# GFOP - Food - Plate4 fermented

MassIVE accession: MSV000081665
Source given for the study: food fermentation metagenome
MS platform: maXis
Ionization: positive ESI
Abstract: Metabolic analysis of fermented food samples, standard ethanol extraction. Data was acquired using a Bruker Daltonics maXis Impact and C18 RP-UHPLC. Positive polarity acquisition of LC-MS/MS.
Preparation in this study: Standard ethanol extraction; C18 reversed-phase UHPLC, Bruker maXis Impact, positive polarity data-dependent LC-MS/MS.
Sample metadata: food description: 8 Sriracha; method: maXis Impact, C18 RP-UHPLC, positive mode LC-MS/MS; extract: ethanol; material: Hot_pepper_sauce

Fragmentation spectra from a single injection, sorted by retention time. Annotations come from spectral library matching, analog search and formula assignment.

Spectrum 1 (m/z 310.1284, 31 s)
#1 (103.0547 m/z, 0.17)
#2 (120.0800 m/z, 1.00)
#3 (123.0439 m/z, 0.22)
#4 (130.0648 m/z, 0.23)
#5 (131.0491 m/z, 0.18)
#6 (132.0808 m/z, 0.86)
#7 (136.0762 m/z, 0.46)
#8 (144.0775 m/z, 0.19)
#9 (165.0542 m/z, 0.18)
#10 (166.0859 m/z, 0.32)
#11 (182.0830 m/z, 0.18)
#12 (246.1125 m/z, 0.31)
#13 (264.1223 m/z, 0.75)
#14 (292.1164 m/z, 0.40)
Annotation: The ion is C15H20NO6+. Class: Carboxylic acids and derivatives. (p = 0.99).
Ranked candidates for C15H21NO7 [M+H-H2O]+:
- O=CC(NC(Cc1ccccc1)C(=O)O)C(O)C(O)C(O)CO, p=0.27
- other, p=0.73
Peak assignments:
- 103.0547 = C8H7+
- 120.0800 = C8H10N+
- 123.0439 = C7H7O2+
- 130.0648 = C9H8N+
- 131.0491 = C9H7O+
- 132.0808 = C9H10N+
- 136.0762 = C8H10NO+
- 165.0542 = C9H9O3+
- 166.0859 = C9H12NO2+
- 246.1125 = C14H16NO3+
- 264.1223 = C14H18NO4+

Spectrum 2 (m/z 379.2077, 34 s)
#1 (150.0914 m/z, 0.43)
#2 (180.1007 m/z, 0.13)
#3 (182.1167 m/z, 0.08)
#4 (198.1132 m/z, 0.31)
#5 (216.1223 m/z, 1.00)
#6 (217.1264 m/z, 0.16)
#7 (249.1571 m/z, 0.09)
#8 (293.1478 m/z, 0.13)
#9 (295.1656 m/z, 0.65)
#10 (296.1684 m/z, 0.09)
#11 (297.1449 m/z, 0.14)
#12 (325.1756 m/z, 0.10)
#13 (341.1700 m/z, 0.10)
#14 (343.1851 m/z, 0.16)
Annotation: Likely formula C16H30N2O8 ([M+H]+, ion C16H31N2O8+). Class: Carboxylic acids and derivatives. (p = 0.97).
Ranked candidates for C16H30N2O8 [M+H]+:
- CC(C)C(NC(=O)C(NCC(=O)C(O)C(O)C(O)CO)C(C)C)C(=O)O (in silico), p=0.10
- CC(C)C(NC(=O)C(NCC1(O)OCC(O)C(O)C1O)C(C)C)C(=O)O (in silico), p=0.04
- other, p=0.86
Peak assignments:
- 150.0914 = C9H12NO+
- 180.1007 = C10H14NO2+
- 182.1167 = C10H16NO2+
- 216.1223 = C10H18NO4+
- 295.1656 = C15H23N2O4+
- 297.1449 = C14H21N2O5+
- 325.1756 = C16H25N2O5+
- 343.1851 = C16H27N2O6+

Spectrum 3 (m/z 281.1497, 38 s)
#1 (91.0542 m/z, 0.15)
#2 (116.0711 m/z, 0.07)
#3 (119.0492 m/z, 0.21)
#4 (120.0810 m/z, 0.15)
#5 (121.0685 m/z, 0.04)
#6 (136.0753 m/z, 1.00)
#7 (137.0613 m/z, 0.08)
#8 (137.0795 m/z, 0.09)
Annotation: Formula C14H20N2O4, ion [M+H]+. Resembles Tyrosyl-Valine (CC(C)C(NC(=O)C(N)Cc1ccc(O)cc1)C(=O)O) but not peak for peak; possibly an isomer. (Organic acids and derivatives / Carboxylic acids and derivatives).
Peak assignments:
- 91.0542 = C7H7+
- 116.0711 = C5H10NO2+
- 119.0492 = C8H7O+
- 120.0810 = C8H10N+
- 136.0753 = C8H10NO+

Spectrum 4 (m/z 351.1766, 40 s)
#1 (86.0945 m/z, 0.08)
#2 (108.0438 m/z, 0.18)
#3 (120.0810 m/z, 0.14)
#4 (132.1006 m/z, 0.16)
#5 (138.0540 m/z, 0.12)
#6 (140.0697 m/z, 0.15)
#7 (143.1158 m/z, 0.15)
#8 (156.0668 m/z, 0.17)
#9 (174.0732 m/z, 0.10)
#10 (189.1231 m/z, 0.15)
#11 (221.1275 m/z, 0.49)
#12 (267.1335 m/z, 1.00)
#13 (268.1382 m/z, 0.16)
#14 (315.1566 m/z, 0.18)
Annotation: Likely formula C14H26N2O8 ([M+H]+, ion C14H27N2O8+). Class: Carboxylic acids and derivatives. (p = 0.95).
Peak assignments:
- 108.0438 = C6H6NO+
- 120.0810 = C8H10N+
- 138.0540 = C7H8NO2+
- 140.0697 = C7H10NO2+
- 189.1231 = C8H17N2O3+
- 221.1275 = C12H17N2O2+
- 267.1335 = C13H19N2O4+

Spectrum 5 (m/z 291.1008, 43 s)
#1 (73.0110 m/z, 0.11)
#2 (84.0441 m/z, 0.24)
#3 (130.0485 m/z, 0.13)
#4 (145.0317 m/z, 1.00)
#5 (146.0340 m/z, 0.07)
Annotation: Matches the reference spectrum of Glutamyl-S-allylcysteine. Formula C11H18N2O5S, ion [M+H]+, structure C=CCSCC(NC(=O)CCC(N)C(=O)O)C(=O)O. (Carboxylic acids and derivatives).
Peak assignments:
- 73.0110 = C3H5S+
- 84.0441 = C4H6NO+
- 145.0317 = C6H9O2S+ from *C(CSCC=C)C(=O)O

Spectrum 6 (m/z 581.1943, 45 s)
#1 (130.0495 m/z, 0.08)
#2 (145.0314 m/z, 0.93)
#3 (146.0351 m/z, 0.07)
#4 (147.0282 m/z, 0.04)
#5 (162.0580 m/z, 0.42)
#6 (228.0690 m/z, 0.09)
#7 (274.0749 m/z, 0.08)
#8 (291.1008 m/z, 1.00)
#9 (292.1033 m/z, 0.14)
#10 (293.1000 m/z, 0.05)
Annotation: The ion is C22H37N4O10S2+. Class: Carboxylic acids and derivatives. (p = 0.95).
Peak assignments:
- 130.0495 = C5H8NO3+
- 145.0314 = C6H9O2S+
- 147.0282 = C5H7O5+
- 162.0580 = C6H12NO2S+
- 228.0690 = C10H14NO3S+

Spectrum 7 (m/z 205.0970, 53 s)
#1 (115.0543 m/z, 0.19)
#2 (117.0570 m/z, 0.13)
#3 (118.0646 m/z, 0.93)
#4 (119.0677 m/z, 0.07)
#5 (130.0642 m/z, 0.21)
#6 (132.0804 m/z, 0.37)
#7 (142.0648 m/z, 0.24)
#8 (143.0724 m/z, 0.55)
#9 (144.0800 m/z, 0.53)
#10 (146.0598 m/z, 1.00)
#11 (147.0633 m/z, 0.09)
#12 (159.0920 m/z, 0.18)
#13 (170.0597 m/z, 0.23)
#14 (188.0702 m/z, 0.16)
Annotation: Neutral formula C11H12N2O2 ([M+H]+); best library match Tryptophan, SMILES NC(Cc1c[nH]c2ccccc12)C(=O)O. Belongs to Organoheterocyclic compounds / Indoles and derivatives.
Peak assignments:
- 115.0543 = C9H7+
- 117.0570 = C8H7N+•
- 118.0646 = C8H8N+ from *c1c[nH]c2ccccc12
- 130.0642 = C9H8N+ indolylmethyl (quinolinium)
- 132.0804 = C9H10N+ from *Cc1c[nH]c2ccccc12
- 142.0648 = C10H8N+
- 143.0724 = C10H9N+•
- 144.0800 = C10H10N+
- 146.0598 = C9H8NO+
- 159.0920 = C10H11N2+ tryptophan immonium
- 170.0597 = C11H8NO+
- 188.0702 = C11H10NO2+

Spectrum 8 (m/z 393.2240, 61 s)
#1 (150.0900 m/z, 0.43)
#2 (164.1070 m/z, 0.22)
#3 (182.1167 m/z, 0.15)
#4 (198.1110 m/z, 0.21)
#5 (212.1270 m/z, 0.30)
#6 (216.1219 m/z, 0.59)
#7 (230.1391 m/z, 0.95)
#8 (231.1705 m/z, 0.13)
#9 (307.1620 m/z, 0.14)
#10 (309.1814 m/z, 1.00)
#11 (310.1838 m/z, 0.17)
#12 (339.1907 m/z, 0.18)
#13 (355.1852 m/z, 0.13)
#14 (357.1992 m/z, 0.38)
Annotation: Likely formula C17H32N2O8 ([M+H]+, ion C17H33N2O8+). Class: Carboxylic acids and derivatives. (p = 0.96).
Peak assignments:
- 164.1070 = C10H14NO+
- 182.1167 = C10H16NO2+
- 212.1270 = C11H18NO3+
- 216.1219 = C10H18NO4+
- 230.1391 = C11H20NO4+
- 231.1705 = C11H23N2O3+
- 309.1814 = C16H25N2O4+
- 339.1907 = C17H27N2O5+

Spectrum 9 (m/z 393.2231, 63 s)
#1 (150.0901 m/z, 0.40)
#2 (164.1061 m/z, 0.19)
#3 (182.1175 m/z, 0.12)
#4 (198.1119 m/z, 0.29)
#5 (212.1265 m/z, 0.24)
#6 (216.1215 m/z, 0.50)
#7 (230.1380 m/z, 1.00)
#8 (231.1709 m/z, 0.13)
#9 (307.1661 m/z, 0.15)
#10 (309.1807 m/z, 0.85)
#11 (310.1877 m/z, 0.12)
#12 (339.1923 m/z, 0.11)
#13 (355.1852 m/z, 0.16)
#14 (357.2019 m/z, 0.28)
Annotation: Likely formula C17H32N2O8 ([M+H]+, ion C17H33N2O8+). Class: Carboxylic acids and derivatives. (p = 0.95).
Peak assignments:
- 150.0901 = C9H12NO+
- 164.1061 = C10H14NO+
- 182.1175 = C10H16NO2+
- 198.1119 = C10H16NO3+
- 230.1380 = C11H20NO4+
- 231.1709 = C11H23N2O3+
- 309.1807 = C16H25N2O4+
- 310.1877 = C16H26N2O4+•
- 357.2019 = C17H29N2O6+

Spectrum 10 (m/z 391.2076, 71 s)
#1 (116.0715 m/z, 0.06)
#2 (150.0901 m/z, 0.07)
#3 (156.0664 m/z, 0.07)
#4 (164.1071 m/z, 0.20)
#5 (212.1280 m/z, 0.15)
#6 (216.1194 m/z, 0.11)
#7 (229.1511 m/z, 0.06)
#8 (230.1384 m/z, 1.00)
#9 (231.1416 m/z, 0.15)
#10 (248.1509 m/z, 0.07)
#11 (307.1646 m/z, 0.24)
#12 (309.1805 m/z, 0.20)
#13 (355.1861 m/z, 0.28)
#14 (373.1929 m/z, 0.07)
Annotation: Likely formula C17H30N2O8 ([M+H]+, ion C17H31N2O8+). Class: Carboxylic acids and derivatives. (p = 0.92).
Ranked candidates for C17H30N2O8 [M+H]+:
- CC(C)CC(NCC(=O)C(O)C(O)C(O)CO)C(=O)N1CCCC1C(=O)O (in silico), p=0.17
- CCC(C)C(NCC(=O)C(O)C(O)C(O)CO)C(=O)N1CCCC1C(=O)O (in silico), p=0.03
- other, p=0.80
Peak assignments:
- 164.1071 = C10H14NO+
- 212.1280 = C11H18NO3+
- 230.1384 = C11H20NO4+
- 307.1646 = C16H23N2O4+
- 309.1805 = C16H25N2O4+
- 355.1861 = C17H27N2O6+

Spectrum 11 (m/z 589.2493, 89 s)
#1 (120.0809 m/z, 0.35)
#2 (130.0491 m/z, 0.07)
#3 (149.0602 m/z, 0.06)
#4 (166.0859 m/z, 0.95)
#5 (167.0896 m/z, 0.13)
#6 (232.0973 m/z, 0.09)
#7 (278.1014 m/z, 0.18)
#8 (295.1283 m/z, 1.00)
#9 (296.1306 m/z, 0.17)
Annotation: The ion is C28H37N4O10+. Class: Carboxylic acids and derivatives. (p = 1.00).
Peak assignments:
- 120.0809 = C8H10N+
- 130.0491 = C5H8NO3+
- 149.0602 = C9H9O2+
- 166.0859 = C9H12NO2+
- 232.0973 = C13H14NO3+
- 278.1014 = C14H16NO5+
- 295.1283 = C14H19N2O5+

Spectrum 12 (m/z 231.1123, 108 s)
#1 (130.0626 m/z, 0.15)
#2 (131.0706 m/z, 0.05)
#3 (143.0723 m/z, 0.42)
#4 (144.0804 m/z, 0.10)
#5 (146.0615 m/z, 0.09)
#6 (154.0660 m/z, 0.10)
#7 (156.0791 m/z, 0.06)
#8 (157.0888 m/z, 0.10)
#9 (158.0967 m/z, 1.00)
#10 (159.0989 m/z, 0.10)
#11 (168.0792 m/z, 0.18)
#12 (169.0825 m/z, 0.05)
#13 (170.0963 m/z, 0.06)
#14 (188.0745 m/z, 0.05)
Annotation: Level 2: Tetrahydroharman-3-carboxylic acid | C13H14N2O2 | [M+H]+ | CC1NC(C(=O)O)Cc2c1[nH]c1ccccc21. (Harmala alkaloids).
Peak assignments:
- 143.0723 = C10H9N+•
- 144.0804 = C10H10N+
- 157.0888 = C11H11N+•
- 158.0967 = C11H12N+
- 170.0963 = C12H12N+

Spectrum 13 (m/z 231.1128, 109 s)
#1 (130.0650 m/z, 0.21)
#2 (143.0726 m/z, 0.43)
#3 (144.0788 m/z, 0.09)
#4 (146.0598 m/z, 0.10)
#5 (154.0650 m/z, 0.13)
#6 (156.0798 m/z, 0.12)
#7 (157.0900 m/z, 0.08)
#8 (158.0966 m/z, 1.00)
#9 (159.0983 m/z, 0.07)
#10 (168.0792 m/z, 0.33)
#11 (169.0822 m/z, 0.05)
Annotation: Neutral formula C13H14N2O2 ([M+H]+); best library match Tetrahydroharman-3-carboxylic acid, SMILES CC1NC(C(=O)O)Cc2c1[nH]c1ccccc21. Class: Harmala alkaloids.
Peak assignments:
- 130.0650 = C9H8N+ indolylmethyl (quinolinium)
- 143.0726 = C10H9N+•
- 146.0598 = C9H8NO+
- 154.0650 = C11H8N+
- 156.0798 = C11H10N+
- 158.0966 = C11H12N+

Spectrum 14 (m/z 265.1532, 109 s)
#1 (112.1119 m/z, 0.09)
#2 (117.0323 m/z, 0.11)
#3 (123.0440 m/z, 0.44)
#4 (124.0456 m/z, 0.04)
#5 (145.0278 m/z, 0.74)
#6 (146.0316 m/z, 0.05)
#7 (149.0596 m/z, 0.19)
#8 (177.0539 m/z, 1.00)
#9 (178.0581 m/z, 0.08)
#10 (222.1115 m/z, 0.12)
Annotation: C14H20N2O3, seen as [M+H]+; assigned to Feruloylputrescine, COc1cc(C=CC(=O)NCCCCN)ccc1O. Class: Cinnamic acids and derivatives. (p = 0.93).
Ranked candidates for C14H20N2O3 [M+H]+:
- Feruloylputrescine, COc1cc(C=CC(=O)NCCCCN)ccc1O, p=0.93
- other, p=0.07
Peak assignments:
- 112.1119 = C7H14N+
- 123.0440 = C7H7O2+ from *c1ccc(O)c(OC)c1
- 145.0278 = C9H5O2+
- 149.0596 = C9H9O2+ from *C=Cc1ccc(O)c(OC)c1
- 177.0539 = C10H9O3+ feruloyl acylium
- 222.1115 = C12H16NO3+

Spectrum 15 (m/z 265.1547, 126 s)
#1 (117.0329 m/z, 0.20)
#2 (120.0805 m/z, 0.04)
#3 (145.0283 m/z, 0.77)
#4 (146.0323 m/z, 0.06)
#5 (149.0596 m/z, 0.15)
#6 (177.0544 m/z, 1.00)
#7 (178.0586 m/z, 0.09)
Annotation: Neutral formula C14H20N2O3 ([M+H]+); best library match Feruloylputrescine, SMILES COc1cc(C=CC(=O)NCCCCN)ccc1O. (Phenylpropanoids and polyketides / Cinnamic acids and derivatives).
Peak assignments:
- 117.0329 = C8H5O+
- 145.0283 = C9H5O2+
- 149.0596 = C9H9O2+ from *C=Cc1ccc(O)c(OC)c1
- 177.0544 = C10H9O3+ feruloyl acylium

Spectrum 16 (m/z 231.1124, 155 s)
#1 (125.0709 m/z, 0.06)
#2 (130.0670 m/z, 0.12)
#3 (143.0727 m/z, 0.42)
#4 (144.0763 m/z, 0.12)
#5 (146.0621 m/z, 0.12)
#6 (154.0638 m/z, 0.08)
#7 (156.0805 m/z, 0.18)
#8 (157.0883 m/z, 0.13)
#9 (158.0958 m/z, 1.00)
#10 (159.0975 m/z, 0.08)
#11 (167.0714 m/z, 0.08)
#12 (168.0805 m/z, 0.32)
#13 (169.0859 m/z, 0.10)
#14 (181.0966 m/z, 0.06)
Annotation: [M+H]+, C13H14N2O2, CC1NC(C(=O)O)Cc2c1[nH]c1ccccc21, Tetrahydroharman-3-carboxylic acid [level 2]. Class: Alkaloids and derivatives / Harmala alkaloids.
Peak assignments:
- 143.0727 = C10H9N+•
- 156.0805 = C11H10N+
- 157.0883 = C11H11N+•
- 158.0958 = C11H12N+
- 168.0805 = C12H10N+

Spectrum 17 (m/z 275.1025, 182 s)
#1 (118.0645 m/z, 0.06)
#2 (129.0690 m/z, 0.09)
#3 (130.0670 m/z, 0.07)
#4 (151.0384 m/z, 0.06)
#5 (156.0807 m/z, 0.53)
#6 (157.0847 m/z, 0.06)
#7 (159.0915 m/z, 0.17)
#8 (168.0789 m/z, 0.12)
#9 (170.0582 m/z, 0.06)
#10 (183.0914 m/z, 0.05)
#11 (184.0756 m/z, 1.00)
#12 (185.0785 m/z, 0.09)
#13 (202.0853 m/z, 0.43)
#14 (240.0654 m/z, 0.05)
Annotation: Formula C14H14N2O4 ([M+H]+), rings plus double bonds: 9. No structure assigned.
Peak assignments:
- 118.0645 = C8H8N+
- 129.0690 = C10H9+
- 151.0384 = C8H7O3+
- 156.0807 = C11H10N+
- 159.0915 = C10H11N2+
- 183.0914 = C12H11N2+
- 184.0756 = C12H10NO+
- 202.0853 = C12H12NO2+
- 240.0654 = C14H10NO3+

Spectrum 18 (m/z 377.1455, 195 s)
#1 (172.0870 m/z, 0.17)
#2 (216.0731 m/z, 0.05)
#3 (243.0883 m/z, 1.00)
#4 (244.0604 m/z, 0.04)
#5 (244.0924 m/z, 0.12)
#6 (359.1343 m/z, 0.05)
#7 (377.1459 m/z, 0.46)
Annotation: C17H20N4O6, seen as [M+H]+; assigned to Riboflavin, Cc1cc2nc3c(=O)[nH]c(=O)nc-3n(CC(O)C(O)C(O)CO)c2cc1C. Class: Pteridines and derivatives. (p = 0.95).
Ranked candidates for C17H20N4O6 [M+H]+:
- Riboflavin, Cc1cc2nc3c(=O)[nH]c(=O)nc-3n(CC(O)C(O)C(O)CO)c2cc1C, p=0.95
- other, p=0.05
Peak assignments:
- 172.0870 = C10H10N3+
- 243.0883 = C14H13NO3+•
- 244.0604 = C13H10NO4+
- 359.1343 = C17H19N4O5+
- 377.1459 = C17H21N4O6+ precursor

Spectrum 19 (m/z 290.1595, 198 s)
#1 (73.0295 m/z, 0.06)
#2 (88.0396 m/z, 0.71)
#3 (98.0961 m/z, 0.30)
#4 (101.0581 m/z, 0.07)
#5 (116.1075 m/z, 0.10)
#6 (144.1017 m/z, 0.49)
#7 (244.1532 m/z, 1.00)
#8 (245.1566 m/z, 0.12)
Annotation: Likely formula C13H23NO6 ([M+H]+, ion C13H24NO6+). Class: Carboxylic acids and derivatives. (p = 0.95).
Peak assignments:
- 88.0396 = C3H6NO2+
- 98.0961 = C6H12N+
- 116.1075 = C6H14NO+
- 144.1017 = C7H14NO2+
- 244.1532 = C12H22NO4+

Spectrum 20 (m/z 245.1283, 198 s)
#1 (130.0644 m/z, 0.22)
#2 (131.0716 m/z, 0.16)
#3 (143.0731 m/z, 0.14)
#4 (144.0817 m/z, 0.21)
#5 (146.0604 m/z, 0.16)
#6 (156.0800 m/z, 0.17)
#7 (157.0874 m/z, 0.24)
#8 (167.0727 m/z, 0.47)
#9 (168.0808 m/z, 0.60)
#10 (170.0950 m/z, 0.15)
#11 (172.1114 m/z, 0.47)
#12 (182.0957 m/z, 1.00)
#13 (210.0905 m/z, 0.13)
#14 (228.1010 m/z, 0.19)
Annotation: Likely formula C14H16N2O2 ([M+H]+, ion C14H17N2O2+). (p = 0.94).
Ranked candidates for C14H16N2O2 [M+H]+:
- CC1(C)NC(C(=O)O)Cc2c1[nH]c1ccccc21, p=0.19
- CCC1NC(C(=O)O)Cc2c1[nH]c1ccccc21, p=0.18
- other, p=0.63
Peak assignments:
- 130.0644 = C9H8N+
- 143.0731 = C10H9N+•
- 146.0604 = C9H8NO+
- 156.0800 = C11H10N+
- 157.0874 = C11H11N+•
- 167.0727 = C12H9N+•
- 168.0808 = C12H10N+
- 172.1114 = C12H14N+
- 182.0957 = C13H12N+
- 210.0905 = C14H12NO+
- 228.1010 = C14H14NO2+

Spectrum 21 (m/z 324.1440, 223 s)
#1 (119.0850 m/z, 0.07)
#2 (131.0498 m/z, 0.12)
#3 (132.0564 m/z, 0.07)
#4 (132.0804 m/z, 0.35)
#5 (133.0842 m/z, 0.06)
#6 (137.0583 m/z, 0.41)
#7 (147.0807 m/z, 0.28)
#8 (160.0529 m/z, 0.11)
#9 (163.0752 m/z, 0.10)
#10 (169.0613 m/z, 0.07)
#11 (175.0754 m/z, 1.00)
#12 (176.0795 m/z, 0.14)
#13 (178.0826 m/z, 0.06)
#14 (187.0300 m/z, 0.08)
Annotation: The ion is C16H22NO6+. (p = 0.95).
Peak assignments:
- 119.0850 = C9H11+
- 131.0498 = C9H7O+
- 132.0804 = C9H10N+
- 147.0807 = C10H11O+
- 163.0752 = C10H11O2+
- 175.0754 = C11H11O2+

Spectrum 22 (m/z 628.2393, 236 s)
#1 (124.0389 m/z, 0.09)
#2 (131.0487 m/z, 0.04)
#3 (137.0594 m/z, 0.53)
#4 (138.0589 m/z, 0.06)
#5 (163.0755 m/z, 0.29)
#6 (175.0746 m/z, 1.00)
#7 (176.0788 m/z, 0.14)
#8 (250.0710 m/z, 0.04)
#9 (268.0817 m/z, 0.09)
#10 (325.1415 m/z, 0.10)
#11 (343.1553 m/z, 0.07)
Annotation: The ion is C32H38NO12+. (p = 0.92).
Peak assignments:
- 124.0389 = C6H6NO2+
- 131.0487 = C9H7O+
- 137.0594 = C8H9O2+
- 163.0755 = C10H11O2+
- 175.0746 = C11H11O2+
- 250.0710 = C12H12NO5+
- 268.0817 = C12H14NO6+

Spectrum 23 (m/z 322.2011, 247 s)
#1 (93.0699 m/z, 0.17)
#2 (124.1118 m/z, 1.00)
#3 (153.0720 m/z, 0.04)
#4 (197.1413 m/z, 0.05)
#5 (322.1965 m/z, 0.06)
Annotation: Likely formula C18H27NO4 ([M+H]+, ion C18H28NO4+). (p = 0.97).
Peak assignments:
- 93.0699 = C7H9+
- 124.1118 = C8H14N+

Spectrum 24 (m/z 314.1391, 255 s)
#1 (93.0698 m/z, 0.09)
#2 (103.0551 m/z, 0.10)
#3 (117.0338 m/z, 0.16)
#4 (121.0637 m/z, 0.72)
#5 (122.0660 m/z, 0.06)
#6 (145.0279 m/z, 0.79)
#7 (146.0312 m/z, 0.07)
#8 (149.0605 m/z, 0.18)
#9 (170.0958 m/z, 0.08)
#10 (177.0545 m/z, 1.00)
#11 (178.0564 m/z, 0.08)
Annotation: Level 2: feruloyltyramine | C18H19NO4 | [M+H]+ | COc1cc(C=CC(=O)NCCc2ccc(O)cc2)ccc1O. Compound class: Benzenoids > Phenols.
Peak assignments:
- 93.0698 = C7H9+
- 103.0551 = C8H7+
- 117.0338 = C8H5O+
- 121.0637 = C8H9O+ from *CCc1ccc(O)cc1
- 145.0279 = C9H5O2+
- 177.0545 = C10H9O3+ feruloyl acylium

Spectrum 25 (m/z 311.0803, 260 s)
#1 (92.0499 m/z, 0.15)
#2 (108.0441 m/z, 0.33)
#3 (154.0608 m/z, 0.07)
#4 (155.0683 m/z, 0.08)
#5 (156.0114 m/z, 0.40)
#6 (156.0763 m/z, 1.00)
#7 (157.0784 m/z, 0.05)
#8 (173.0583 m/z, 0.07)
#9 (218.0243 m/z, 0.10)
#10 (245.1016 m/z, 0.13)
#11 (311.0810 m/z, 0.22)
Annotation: The ion is C12H15N4O4S+. Class: Benzene and substituted derivatives. (p = 1.00).
Peak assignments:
- 92.0499 = C6H6N+
- 108.0441 = C6H6NO+
- 154.0608 = C6H8N3O2+
- 156.0114 = C6H6NO2S+
- 156.0763 = C6H10N3O2+
- 311.0810 = C12H15N4O4S+ precursor

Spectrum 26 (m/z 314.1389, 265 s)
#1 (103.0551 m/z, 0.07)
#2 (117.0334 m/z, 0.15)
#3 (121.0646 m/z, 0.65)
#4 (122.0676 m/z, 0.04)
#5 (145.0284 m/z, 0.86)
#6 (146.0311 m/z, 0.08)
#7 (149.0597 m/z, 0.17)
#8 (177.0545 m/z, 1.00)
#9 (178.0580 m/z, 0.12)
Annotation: Neutral formula C18H19NO4 ([M+H]+); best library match feruloyltyramine, SMILES COc1cc(C=CC(=O)NCCc2ccc(O)cc2)ccc1O. Class: Benzenoids > Phenols.
Peak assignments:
- 103.0551 = C8H7+
- 117.0334 = C8H5O+
- 121.0646 = C8H9O+ from *CCc1ccc(O)cc1
- 145.0284 = C9H5O2+
- 149.0597 = C9H9O2+ from *C=Cc1ccc(O)c(OC)c1
- 177.0545 = C10H9O3+ feruloyl acylium

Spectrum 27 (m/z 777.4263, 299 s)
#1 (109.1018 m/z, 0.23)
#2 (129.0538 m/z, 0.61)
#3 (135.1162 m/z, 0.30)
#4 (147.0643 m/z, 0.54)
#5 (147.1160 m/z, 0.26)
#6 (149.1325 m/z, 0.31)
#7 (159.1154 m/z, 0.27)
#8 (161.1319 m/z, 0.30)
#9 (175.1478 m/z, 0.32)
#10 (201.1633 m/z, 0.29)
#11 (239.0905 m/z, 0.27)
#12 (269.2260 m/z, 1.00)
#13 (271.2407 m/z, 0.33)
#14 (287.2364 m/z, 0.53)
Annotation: Likely formula C38H64O16 ([M+H]+, ion C38H65O16+). (p = 0.95).
Peak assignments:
- 109.1018 = C8H13+
- 129.0538 = C6H9O3+
- 135.1162 = C10H15+
- 147.0643 = C6H11O4+
- 147.1160 = C11H15+
- 149.1325 = C11H17+
- 161.1319 = C12H17+
- 175.1478 = C13H19+
- 201.1633 = C15H21+
- 239.0905 = C12H15O5+
- 269.2260 = C20H29+
- 271.2407 = C20H31+
- 287.2364 = C20H31O+

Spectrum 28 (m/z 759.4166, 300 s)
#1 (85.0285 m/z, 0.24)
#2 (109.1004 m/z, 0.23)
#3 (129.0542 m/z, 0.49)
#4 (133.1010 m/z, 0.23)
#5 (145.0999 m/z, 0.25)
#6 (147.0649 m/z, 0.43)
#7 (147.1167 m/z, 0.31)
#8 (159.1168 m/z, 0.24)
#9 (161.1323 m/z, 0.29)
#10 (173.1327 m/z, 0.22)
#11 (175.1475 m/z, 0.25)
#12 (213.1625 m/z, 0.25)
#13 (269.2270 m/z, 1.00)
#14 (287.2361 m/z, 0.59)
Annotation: Likely formula C38H62O15 ([M+H]+, ion C38H63O15+). Class: Prenol lipids. (p = 0.82).
Peak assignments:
- 85.0285 = C4H5O2+
- 109.1004 = C8H13+
- 129.0542 = C6H9O3+
- 133.1010 = C10H13+
- 147.0649 = C6H11O4+
- 147.1167 = C11H15+
- 159.1168 = C12H15+
- 161.1323 = C12H17+
- 173.1327 = C13H17+
- 175.1475 = C13H19+
- 213.1625 = C16H21+
- 269.2270 = C20H29+
- 287.2361 = C20H31O+

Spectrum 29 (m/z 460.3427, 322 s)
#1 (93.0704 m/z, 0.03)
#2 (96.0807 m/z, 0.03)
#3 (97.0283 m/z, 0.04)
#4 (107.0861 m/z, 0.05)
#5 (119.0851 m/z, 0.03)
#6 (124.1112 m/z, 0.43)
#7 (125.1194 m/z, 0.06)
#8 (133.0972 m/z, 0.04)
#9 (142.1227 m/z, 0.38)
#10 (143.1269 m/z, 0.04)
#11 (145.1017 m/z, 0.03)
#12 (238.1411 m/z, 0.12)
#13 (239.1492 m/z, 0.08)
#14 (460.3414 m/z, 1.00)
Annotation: The ion is C28H46NO4+. (p = 0.98).
Peak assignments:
- 93.0704 = C7H9+
- 96.0807 = C6H10N+
- 97.0283 = C5H5O2+
- 107.0861 = C8H11+
- 119.0851 = C9H11+
- 124.1112 = C8H14N+
- 142.1227 = C8H16NO+
- 145.1017 = C11H13+
- 460.3414 = C28H46NO4+ precursor

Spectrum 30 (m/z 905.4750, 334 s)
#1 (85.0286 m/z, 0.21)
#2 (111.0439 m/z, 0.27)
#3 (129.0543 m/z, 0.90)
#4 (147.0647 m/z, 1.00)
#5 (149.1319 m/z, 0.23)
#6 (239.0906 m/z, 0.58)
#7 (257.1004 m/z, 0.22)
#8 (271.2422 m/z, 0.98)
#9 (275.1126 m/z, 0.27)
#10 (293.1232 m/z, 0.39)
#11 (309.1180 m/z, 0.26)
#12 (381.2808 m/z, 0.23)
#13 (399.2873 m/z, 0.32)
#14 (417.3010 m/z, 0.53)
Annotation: Level 3: related to the [M+H-H2O]+ ion of Capsianoside ii, C=CC(C)(CCC=C(C)CCC=C(C)CCC=C(C)COC1OC(C)C(O)C(OC2OC(COC3OC(C)C(O)C(O)C3O)C(O)C(O)C2O)C1O)OC1OC(CO)C(O)C(O)C1OC1OC(CO)C(O)C(O)C1O, with -C6H10O5 (-162.0528 Da). Ion formula C44H73O19+. Treat the relationship as a lead only.
Peak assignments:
- 85.0286 = C4H5O2+
- 111.0439 = C6H7O2+
- 129.0543 = C6H9O3+
- 147.0647 = C6H11O4+
- 149.1319 = C11H17+
- 239.0906 = C12H15O5+
- 271.2422 = C20H31+
- 275.1126 = C12H19O7+
- 293.1232 = C12H21O8+
- 309.1180 = C12H21O9+
- 399.2873 = C26H39O3+

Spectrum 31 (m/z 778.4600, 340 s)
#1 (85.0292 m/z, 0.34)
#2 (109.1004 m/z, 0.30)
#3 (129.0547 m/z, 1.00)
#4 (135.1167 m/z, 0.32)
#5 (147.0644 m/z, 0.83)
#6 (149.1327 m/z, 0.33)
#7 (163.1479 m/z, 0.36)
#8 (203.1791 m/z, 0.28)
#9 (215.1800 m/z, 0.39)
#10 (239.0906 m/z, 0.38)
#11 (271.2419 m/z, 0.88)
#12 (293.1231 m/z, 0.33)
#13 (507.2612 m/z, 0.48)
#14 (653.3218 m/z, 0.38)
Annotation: Likely formula C38H64O15 ([M+NH4]+, ion C38H68NO15+). Class: Prenol lipids. (p = 0.97).
Peak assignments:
- 85.0292 = C4H5O2+
- 109.1004 = C8H13+
- 129.0547 = C6H9O3+
- 135.1167 = C10H15+
- 147.0644 = C6H11O4+
- 149.1327 = C11H17+
- 163.1479 = C12H19+
- 203.1791 = C15H23+
- 215.1800 = C16H23+
- 239.0906 = C12H15O5+
- 271.2419 = C20H31+
- 293.1231 = C12H21O8+

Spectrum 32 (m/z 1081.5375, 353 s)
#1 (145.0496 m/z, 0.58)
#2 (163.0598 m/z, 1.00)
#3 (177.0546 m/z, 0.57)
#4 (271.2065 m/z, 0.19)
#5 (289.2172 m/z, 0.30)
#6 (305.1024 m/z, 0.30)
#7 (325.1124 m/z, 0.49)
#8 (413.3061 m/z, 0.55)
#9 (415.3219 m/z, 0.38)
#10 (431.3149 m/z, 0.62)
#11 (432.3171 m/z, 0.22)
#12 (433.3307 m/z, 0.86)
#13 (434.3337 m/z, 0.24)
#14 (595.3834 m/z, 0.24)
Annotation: The ion is C51H85O24+. Class: Steroids and steroid derivatives. (p = 0.99).
Peak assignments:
- 145.0496 = C6H9O4+
- 163.0598 = C6H11O5+
- 177.0546 = C10H9O3+
- 305.1024 = C16H17O6+
- 325.1124 = C12H21O10+
- 431.3149 = C27H43O4+
- 433.3307 = C27H45O4+
- 595.3834 = C33H55O9+

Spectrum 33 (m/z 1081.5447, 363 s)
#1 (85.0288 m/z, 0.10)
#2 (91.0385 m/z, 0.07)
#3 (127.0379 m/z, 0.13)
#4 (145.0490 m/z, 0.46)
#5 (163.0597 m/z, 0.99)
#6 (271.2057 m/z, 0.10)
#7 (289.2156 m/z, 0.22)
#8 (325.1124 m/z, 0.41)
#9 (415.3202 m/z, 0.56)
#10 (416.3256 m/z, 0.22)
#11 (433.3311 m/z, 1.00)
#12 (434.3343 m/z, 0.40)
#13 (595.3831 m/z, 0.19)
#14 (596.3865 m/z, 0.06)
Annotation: The ion is C51H85O24+. Class: Steroids and steroid derivatives. (p = 0.99).
Peak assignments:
- 85.0288 = C4H5O2+
- 91.0385 = C3H7O3+
- 127.0379 = C6H7O3+
- 145.0490 = C6H9O4+
- 163.0597 = C6H11O5+
- 271.2057 = C19H27O+
- 289.2156 = C19H29O2+
- 325.1124 = C12H21O10+
- 415.3202 = C27H43O3+
- 433.3311 = C27H45O4+
- 595.3831 = C33H55O9+

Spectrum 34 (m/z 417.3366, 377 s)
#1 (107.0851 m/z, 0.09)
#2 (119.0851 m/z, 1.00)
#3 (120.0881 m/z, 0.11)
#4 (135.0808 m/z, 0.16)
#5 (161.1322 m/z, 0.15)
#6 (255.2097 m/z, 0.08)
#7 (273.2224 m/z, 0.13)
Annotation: The ion is C27H45O3+. (p = 1.00).
Ranked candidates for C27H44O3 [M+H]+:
- Secalciferol, C=C1CCC(O)CC1=CC=C1CCCC2(C)C1CCC2C(C)CCC(O)C(C)(C)O, p=0.36
- Tigogenin, CC1CCC2(OC1)OC1CC3C4CCC5CC(O)CCC5(C)C4CCC3(C)C1C2C, p=0.15
- CC1=C(CCC(C)CO)OC2CC3C4CCC5CC(O)CCC5(C)C4CCC3(C)C12, p=0.15
- CC1COC(C2OC3CC4C5CCC6CC(O)CCC6(C)C5CCC4(C)C3C2C)C1, p=0.05
- other, p=0.29
Peak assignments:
- 107.0851 = C8H11+
- 119.0851 = C9H11+
- 135.0808 = C9H11O+
- 161.1322 = C12H17+
- 255.2097 = C19H27+

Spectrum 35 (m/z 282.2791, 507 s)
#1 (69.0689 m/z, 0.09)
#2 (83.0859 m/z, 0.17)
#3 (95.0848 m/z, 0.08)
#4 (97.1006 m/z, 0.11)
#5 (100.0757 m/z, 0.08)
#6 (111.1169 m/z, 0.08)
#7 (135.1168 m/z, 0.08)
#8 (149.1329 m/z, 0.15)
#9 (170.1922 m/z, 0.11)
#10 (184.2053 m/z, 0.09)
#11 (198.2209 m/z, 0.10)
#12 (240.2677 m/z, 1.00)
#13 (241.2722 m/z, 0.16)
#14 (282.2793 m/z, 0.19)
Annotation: The ion is C18H36NO+. (p = 1.00).
Ranked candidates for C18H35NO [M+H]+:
- CCCCCCC=CCCCCCCCCNC(C)=O (in silico), p=0.16
- other, p=0.84
Peak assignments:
- 69.0689 = C5H9+
- 83.0859 = C6H11+
- 95.0848 = C7H11+
- 97.1006 = C7H13+
- 100.0757 = C5H10NO+
- 111.1169 = C8H15+
- 135.1168 = C10H15+
- 149.1329 = C11H17+
- 184.2053 = C12H26N+
- 198.2209 = C13H28N+
- 240.2677 = C16H34N+
- 282.2793 = C18H36NO+ precursor
